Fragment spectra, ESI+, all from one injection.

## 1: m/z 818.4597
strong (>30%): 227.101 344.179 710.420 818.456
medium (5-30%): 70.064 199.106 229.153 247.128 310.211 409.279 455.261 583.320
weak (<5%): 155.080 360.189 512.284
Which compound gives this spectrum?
Unassigned. Observed at 506 s.

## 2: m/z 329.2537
strong (>30%): 329.253 [precursor]
medium (5-30%): 70.064 [C4H8N+] 112.086 [C5H10N3+] 116.070 [C5H10NO2+] 158.091 [C6H12N3O2+] 175.118 [C6H15N4O2+]
weak (<5%): 72.080 [C4H10N+] 85.100 [C6H13+] 95.085 [C7H11+] 130.096 [C5H12N3O+] 155.142 [C10H19O+] 270.205 [C15H28NO3+ loss of CH5N3]
What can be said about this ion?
Ion C16H33N4O3+, likely [M+H]+ of C16H32N4O3; structure open. Likely class: Carboxylic acids and derivatives. Estimated probability 0.99. Observed at 435 s.

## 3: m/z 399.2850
strong (>30%): 399.283 [precursor]
medium (5-30%): 81.069 [C6H9+] 90.054 [C3H8NO2+] 121.101 [C9H13+] 264.231 [C17H30NO+] 353.277 [C20H37N2O3+ loss of CH2O2]
Which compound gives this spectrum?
Ion formula C21H39N2O5+; adduct and structure open. Estimated probability 0.92. Observed at 438 s.
Chance of each structure for C21H38N2O5 [M+H]+: CCCCCCCCCCCCNC1(C(=O)O)CCC(=O)OCC1CC(N)=O (8%); CCCCCC=CCCCCCCCC(=O)NC(CO)C(=O)NC(C)C(=O)O (in silico) (3%); none of these (89%)

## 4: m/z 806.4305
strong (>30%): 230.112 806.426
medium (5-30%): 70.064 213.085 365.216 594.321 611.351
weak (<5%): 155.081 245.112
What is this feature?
Unassigned. Observed at 459 s.

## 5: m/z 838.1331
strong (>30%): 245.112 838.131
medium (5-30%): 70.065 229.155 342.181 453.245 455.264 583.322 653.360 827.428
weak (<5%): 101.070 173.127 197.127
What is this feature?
Unknown. Observed at 456 s.

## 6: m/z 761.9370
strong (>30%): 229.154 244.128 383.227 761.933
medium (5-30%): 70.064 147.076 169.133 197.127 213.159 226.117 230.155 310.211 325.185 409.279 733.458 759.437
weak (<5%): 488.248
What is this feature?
No confident match or formula. Observed at 455 s.

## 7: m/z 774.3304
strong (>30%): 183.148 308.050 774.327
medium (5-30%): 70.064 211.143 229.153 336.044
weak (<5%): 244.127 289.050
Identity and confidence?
No annotation. Observed at 476 s.

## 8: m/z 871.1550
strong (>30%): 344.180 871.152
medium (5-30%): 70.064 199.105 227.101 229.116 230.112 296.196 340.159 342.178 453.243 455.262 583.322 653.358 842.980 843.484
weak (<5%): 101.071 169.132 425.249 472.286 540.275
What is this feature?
Unassigned. Observed at 473 s.

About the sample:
Organism or sample type: Burkholderia cenocepacia
MS platform: impact II
Study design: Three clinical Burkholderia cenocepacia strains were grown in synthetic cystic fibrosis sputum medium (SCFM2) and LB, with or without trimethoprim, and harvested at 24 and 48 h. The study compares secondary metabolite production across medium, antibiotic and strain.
Medium: LB
Treatment: vehicle (DMSO)
Extract: C18 solid-phase extraction
Time: 24 h
Strain: C5424
Project: Burkholderia trimethoprim SCFM2vsLB
Tags: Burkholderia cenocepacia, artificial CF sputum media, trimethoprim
